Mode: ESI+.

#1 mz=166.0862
• [107.046,4]
• [120.079,95] [C8H10N+ phenylalanine immonium]
• [121.086,11]
• [149.061,5] [C9H9O2+ loss of NH3]
• [166.086,100] [precursor]
Which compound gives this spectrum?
[M+H]+ of C9H11NO2: Phenylalanine, NC(Cc1ccccc1)C(=O)O. (p = 0.92). RT = 49 s.
Chance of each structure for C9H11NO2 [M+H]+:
  Phenylalanine, NC(Cc1ccccc1)C(=O)O 0.92
  other 0.08

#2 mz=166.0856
• [103.056,6]
• [120.080,70] [C8H10N+ loss of CH2O2]
• [149.060,4] [C9H9O2+ loss of NH3]
• [166.085,100] [precursor]
Annotation?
[M+H]+, C9H11NO2, NC(Cc1ccccc1)C(=O)O, Phenylalanine [level 2]. RT = 50 s

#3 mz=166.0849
• [120.081,71] [C8H10N+ phenylalanine immonium]
• [121.087,9] [C8H11N+•]
• [149.066,4]
• [166.086,100] [precursor]
What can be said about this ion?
[M+H]+ of C9H11NO2: Phenylalanine, NC(Cc1ccccc1)C(=O)O. (p = 0.91). RT = 52 s.
Chance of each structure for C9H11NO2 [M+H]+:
  Phenylalanine, NC(Cc1ccccc1)C(=O)O 0.91
  other 0.09

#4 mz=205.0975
• [146.059,9] [C9H8NO+ loss of C2H5NO]
• [159.092,4] [C10H11N2+ loss of CH2O2]
• [188.070,100] [C11H10NO2+ loss of NH3]
• [189.070,10]
• [205.101,14]
What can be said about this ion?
Level 2: Tryptophan | C11H12N2O2 | [M+H]+ | NC(Cc1c[nH]c2ccccc12)C(=O)O The isomer O=C(O)CNCc1c[nH]c2ccccc12 fits about as well. RT = 104 s

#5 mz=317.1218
• [176.083,8]
• [178.062,21] [C10H10O3+•]
• [179.031,13]
• [182.056,24]
• [185.083,14]
• [194.056,41] [C10H10O4+•]
• [195.061,15]
• [197.081,36] [C10H13O4+]
• [209.080,50] [C11H13O4+]
• [210.089,8]
• [220.073,12] [C12H12O4+•]
• [223.066,7]
• [227.089,50]
• [228.088,7]
• [235.089,17]
• [251.087,14]
• [263.093,34] [C14H15O5+ loss of 3 H2O]
• [265.140,13]
• [281.103,100] [C14H17O6+ loss of 2 H2O]
• [282.104,9]
• [299.113,19] [C14H19O7+ loss of H2O]
• [300.124,8]
What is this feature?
Ion formula C14H21O8+; adduct and structure open. May be an in-source fragment. (p = 1.00). RT = 149 s

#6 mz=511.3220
• [181.050,12] [C9H9O4+]
• [267.157,100]
• [268.161,11]
• [269.169,4]
Identity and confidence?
Ion formula C26H48NaO8+; adduct and structure open. (p = 0.98). RT = 187 s

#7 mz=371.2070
• [85.099,11]
• [108.082,12]
• [109.097,10]
• [123.079,17] [C8H11O+]
• [133.100,80] [C10H13+]
• [134.099,12]
• [135.083,11]
• [137.090,16]
• [139.098,11]
• [149.128,27]
• [157.046,11]
• [165.089,22] [C10H13O2+]
• [191.142,99] [C13H19O+]
• [194.976,12]
• [199.066,15]
• [209.154,100] [C13H21O2+]
• [252.155,12]
• [264.131,12]
• [326.156,14]
• [355.179,11]
• [369.154,15]
• [369.190,12]
What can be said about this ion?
Ion formula C19H31O7+; adduct and structure open. (p = 0.95). RT = 190 s

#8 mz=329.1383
• [211.077,14]
• [219.079,5] [C16H11O+]
• [225.092,5] [C15H13O2+]
• [237.089,31] [C16H13O2+ loss of C3H8O3]
• [238.092,6]
• [241.084,10] [C15H13O3+ loss of C4H8O2]
• [249.092,6] [C17H13O2+ loss of C2H8O3]
• [250.095,4]
• [275.106,13] [C19H15O2+ loss of 3 H2O]
• [291.103,4]
• [293.117,19] [C19H17O3+ loss of 2 H2O]
• [294.119,4]
• [311.127,100] [C19H19O4+ loss of H2O]
• [312.131,22]
Identity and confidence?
Likely formula C19H20O5 ([M+H]+, ion C19H21O5+). (p = 0.94). RT = 194 s

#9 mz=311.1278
• [182.072,6]
• [195.080,7] [C14H11O+]
• [199.074,10] [C13H11O2+]
• [209.089,11]
• [211.076,27] [C14H11O2+]
• [219.080,10] [C16H11O+ loss of C3H8O3]
• [223.076,5] [C15H11O2+ loss of C4H8O2]
• [226.092,5]
• [235.075,5] [C16H11O2+ loss of C3H8O2]
• [237.091,71] [C16H13O2+ loss of C3H6O2]
• [238.097,16]
• [239.104,5]
• [241.083,6]
• [249.093,7]
• [251.111,5]
• [260.081,6]
• [275.108,20] [C19H15O2+ loss of 2 H2O]
• [293.119,20]
• [295.126,7]
• [309.108,5]
• [309.160,8]
• [311.126,100] [precursor]
Best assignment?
Ion formula C19H19O4+; adduct and structure open. (p = 0.99). RT = 194 s

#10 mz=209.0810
• [97.063,3]
• [99.049,4]
• [103.054,9] [C8H7+]
• [107.080,2]
• [117.033,6] [C8H5O+ loss of C3H8O3]
• [121.066,9] [C8H9O+ loss of C3H4O3]
• [127.068,3]
• [148.053,5]
• [149.056,5]
• [151.105,3]
• [153.054,2] [C8H9O3+ loss of C3H4O]
• [161.057,3]
• [166.064,3]
• [176.046,3]
• [177.055,46] [C10H9O3+ loss of CH4O]
• [178.060,9]
• [181.084,11]
• [191.070,24] [C11H11O3+ loss of H2O]
• [192.077,4]
• [200.987,4]
• [209.080,100] [precursor]
Best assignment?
Likely formula C11H12O4 ([M+H]+, ion C11H13O4+). (p = 0.92). RT = 195 s.
Chance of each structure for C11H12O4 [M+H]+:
  Sinapaldehyde, COc1cc(C=CC=O)cc(OC)c1O 0.33
  Methyl ferulate, COC(=O)C=Cc1ccc(O)c(OC)c1 0.04
  other 0.63

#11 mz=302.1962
• [95.050,13] [C6H7O+]
• [99.047,9]
• [183.097,10]
• [184.170,34] [C11H22NO+]
• [185.170,5]
• [189.133,8]
• [189.234,8]
• [191.117,8]
• [199.120,5]
• [207.142,8]
• [209.114,14]
• [209.152,7] [C13H21O2+ loss of C2H7NO3]
• [214.165,9]
• [249.145,41]
• [264.146,6]
• [267.159,100] [C15H23O4+ loss of H2O + NH3]
• [268.156,28]
• [285.037,7]
• [285.179,13]
• [295.112,8]
• [300.251,8]
• [302.195,9] [precursor]
Annotation?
Ion formula C15H28NO5+; adduct and structure open. (p = 0.94). RT = 197 s

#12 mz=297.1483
• [95.051,9]
• [107.047,15]
• [127.074,10] [C7H11O2+]
• [170.071,9]
• [181.100,7] [C14H13+]
• [191.079,9]
• [197.069,8]
• [211.077,11]
• [212.081,7]
• [233.096,15] [C17H13O+ loss of C2H8O2]
• [237.089,86] [C16H13O2+ loss of C3H8O]
• [238.095,15]
• [240.108,7]
• [245.099,7]
• [251.104,12]
• [257.240,7]
• [261.129,19]
• [262.134,16] [C19H18O+•]
• [275.265,10]
• [279.138,100] [C19H19O2+ loss of H2O]
• [280.136,21]
• [297.148,67] [precursor]
Annotation?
Ion formula C19H21O3+; adduct and structure open. (p = 0.98). RT = 204 s

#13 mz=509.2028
• [181.049,100] [C9H9O4+]
• [182.052,7]
• [199.058,15]
• [325.087,8]
• [343.102,25] [C15H19O9+]
• [344.098,4]
What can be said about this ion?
Likely formula C25H32O11 ([M+H]+, ion C25H33O11+). Class: Tannins. (p = 0.95). RT = 207 s

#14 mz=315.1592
• [109.062,7]
• [144.089,6]
• [144.111,8]
• [156.093,8]
• [156.133,6]
• [161.086,6]
• [165.065,7]
• [169.103,10]
• [174.101,6]
• [181.063,8] [C13H9O+]
• [199.069,7]
• [211.073,51]
• [212.078,23]
• [214.099,8]
• [225.089,33] [C15H13O2+ loss of C4H10O2]
• [232.119,7]
• [238.113,6]
• [241.085,15] [C15H13O3+ loss of C4H10O]
• [242.092,7]
• [279.139,100] [C19H19O2+ loss of 2 H2O]
• [280.142,26]
• [297.158,27]
Best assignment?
Ion formula C19H23O4+; adduct and structure open. (p = 0.99). RT = 215 s

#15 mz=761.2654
• [167.068,8]
• [168.079,5]
• [181.049,100] [C9H9O4+]
• [182.056,9]
• [199.058,13]
• [205.085,8] [C12H13O3+]
• [217.087,8] [C13H13O3+]
• [265.108,15] [C14H17O5+]
• [325.088,8]
• [343.102,35] [C15H19O9+]
• [344.107,4]
• [383.149,11] [C22H23O6+]
• [385.168,8] [C15H29O11+]
• [401.161,12] [C22H25O7+]
• [434.253,4]
Which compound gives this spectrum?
Likely formula C37H44O17 ([M+H]+, ion C37H45O17+). Class: Lignan glycosides. (p = 0.93). RT = 227 s.
Chance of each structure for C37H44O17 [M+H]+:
  COc1cc(C(=O)OCC2OC(Oc3c(OC)cc(C4OCC5C(c6cc(OC)c(O)c(OC)c6)OCC45)cc3OC)C(O)C(O)C2O)cc(OC)c1O (in silico) 0.21
  other 0.79

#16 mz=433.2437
• [97.100,7] [C7H13+]
• [125.096,17] [C8H13O+]
• [153.097,4]
• [171.102,11] [C9H15O3+]
• [189.111,10] [C9H17O4+]
• [227.128,91] [C12H19O4+]
• [228.132,12]
• [245.138,54] [C12H21O5+]
• [246.139,13]
• [397.221,31] [C21H33O7+ loss of 2 H2O]
• [398.227,7]
• [415.234,100] [C21H35O8+ loss of H2O]
• [416.239,18]
Best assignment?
Best ion formula, uncertain: C21H37O9+. RT = 269 s

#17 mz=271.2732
• [153.084,5]
• [194.156,3]
• [235.208,7]
• [240.233,61] [C15H30NO+ loss of CH5N]
• [241.227,9] [C14H29N2O+ loss of C2H6]
• [241.254,6]
• [243.097,3]
• [253.137,8]
• [253.178,4]
• [271.275,100] [precursor]
What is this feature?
Likely formula C16H34N2O ([M+H]+, ion C16H35N2O+). (p = 0.94). RT = 281 s.
Chance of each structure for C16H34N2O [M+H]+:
  N-[3-(methylamino)propyl]dodecanamide, CCCCCCCCCCCC(=O)NCCCNC 0.12
  N-(3-aminopropyl)-N-methyldodecanamide, CCCCCCCCCCCC(=O)N(C)CCCN 0.08
  other 0.80

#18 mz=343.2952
• [240.232,100] [C15H30NO+]
• [241.236,16]
• [343.295,18] [precursor]
What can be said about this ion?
Ion formula C19H39N2O3+; adduct and structure open. (p = 1.00). RT = 284 s

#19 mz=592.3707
• [97.103,8]
• [125.095,7] [C8H13O+]
• [153.091,8] [C9H13O2+]
• [171.098,8]
• [189.111,36] [C9H17O4+]
• [227.127,100] [C12H19O4+]
• [228.133,16]
• [245.137,49] [C12H21O5+]
• [295.190,8] [C17H27O4+]
• [369.228,41] [C20H33O6+]
• [370.233,7]
• [387.237,85] [C20H35O7+]
• [388.241,16]
• [397.216,21]
• [415.239,27]
• [539.324,26] [C29H47O9+ loss of 2 H2O + NH3]
• [540.321,8]
• [557.330,53] [C29H49O10+ loss of H2O + NH3]
• [558.350,19]
• [575.343,59] [C29H51O11+ loss of NH3]
• [576.349,20]
• [577.330,7]
What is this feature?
Ion formula C29H54NO11+; adduct and structure open. (p = 0.96). RT = 314 s

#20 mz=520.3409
• [99.044,6] [C5H7O2+]
• [104.107,10] [C5H14NO+]
• [107.110,6]
• [117.091,4] [C6H13O2+]
• [153.088,7]
• [184.074,55] [C5H15NO4P+]
• [185.077,9]
• [201.150,5]
• [219.078,4] [C9H16O4P+]
• [258.115,6]
• [277.145,6]
• [305.206,4]
• [329.215,5]
• [333.193,5]
• [347.185,6]
• [370.205,6]
• [395.472,6]
• [405.161,5]
• [409.147,4]
• [423.323,4] [C22H48O5P+ loss of C4H3NO2]
• [517.326,5]
• [520.340,100] [precursor]
Identity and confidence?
LPC 18:2, C26H50NO7P, [M+H]+; lysophosphatidylcholine by its class-specific fragments. RT = 345 s

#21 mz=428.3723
• [95.086,10] [C7H11+]
• [103.049,8]
• [119.083,9]
• [161.134,7]
• [163.078,8]
• [183.076,7]
• [224.150,6]
• [237.101,7]
• [257.147,5]
• [295.155,5]
• [309.279,100] [C20H37O2+]
• [310.274,12] [C19H36NO2+]
• [311.284,5]
• [350.325,4]
• [361.163,6]
• [369.300,5] [C22H41O4+ loss of C3H9N]
• [409.303,5]
• [410.342,8]
• [419.195,4]
• [426.185,5]
• [428.376,88] [precursor]
Annotation?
Ion formula C25H50NO4+; adduct and structure open. (p = 0.96). RT = 372 s

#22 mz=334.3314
• [101.054,24]
• [107.070,99] [C4H11O3+]
• [108.078,16]
• [109.107,4]
• [132.087,17]
• [317.304,100] [C19H41O3+ loss of NH3]
• [318.302,17] [C18H40NO3+ loss of CH4]
What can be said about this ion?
Likely formula C19H40O3 ([M+NH4]+, ion C19H44NO3+). (p = 0.94). RT = 458 s.
Chance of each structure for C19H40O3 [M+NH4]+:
  2-(2-pentadecoxyethoxy)ethanol, CCCCCCCCCCCCCCCOCCOCCO 0.30
  CC(C)CCCCCCCCCCCCOCCOCCO (in silico) 0.03
  other 0.67

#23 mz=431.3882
• [85.065,9] [C5H9O+]
• [120.085,11]
• [135.120,11]
• [177.123,6]
• [191.141,6] [C13H19O+]
• [191.172,8]
• [199.145,8]
• [215.177,7]
• [217.196,9] [C16H25+]
• [231.173,7] [C16H23O+]
• [273.223,6]
• [287.199,9]
• [289.252,7] [C20H33O+]
• [319.266,8]
• [339.169,11]
• [393.377,8]
• [394.032,6]
• [395.366,36] [C29H47+ loss of 2 H2O]
• [413.376,100] [C29H49O+ loss of H2O]
• [414.377,18]
• [415.380,14]
• [431.385,19] [precursor]
What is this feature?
Ion formula C29H51O2+; adduct and structure open. (p = 0.98). RT = 467 s

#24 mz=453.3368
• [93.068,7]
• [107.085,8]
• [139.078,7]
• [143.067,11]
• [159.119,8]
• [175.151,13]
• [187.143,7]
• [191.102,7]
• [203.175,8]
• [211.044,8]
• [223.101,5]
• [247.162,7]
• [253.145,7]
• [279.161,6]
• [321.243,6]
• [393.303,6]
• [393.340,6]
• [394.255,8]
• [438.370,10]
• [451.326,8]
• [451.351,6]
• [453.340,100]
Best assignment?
Unassigned. RT = 472 s

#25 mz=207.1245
• [148.084,4]
• [165.112,84] [C8H13N4+ loss of C2H2O]
• [166.100,26]
• [207.122,100] [precursor]
Best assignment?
Ion formula C10H15N4O+; adduct and structure open. (p = 0.97). RT = 519 s

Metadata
Organism or sample type: Homo sapiens
MS platform: maXis
Preparation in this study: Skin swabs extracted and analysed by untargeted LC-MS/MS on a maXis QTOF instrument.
Material: skin swab
Clinical group: psoriasis
Data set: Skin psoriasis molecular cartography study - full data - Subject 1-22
Keywords: Skin, Psoriasis
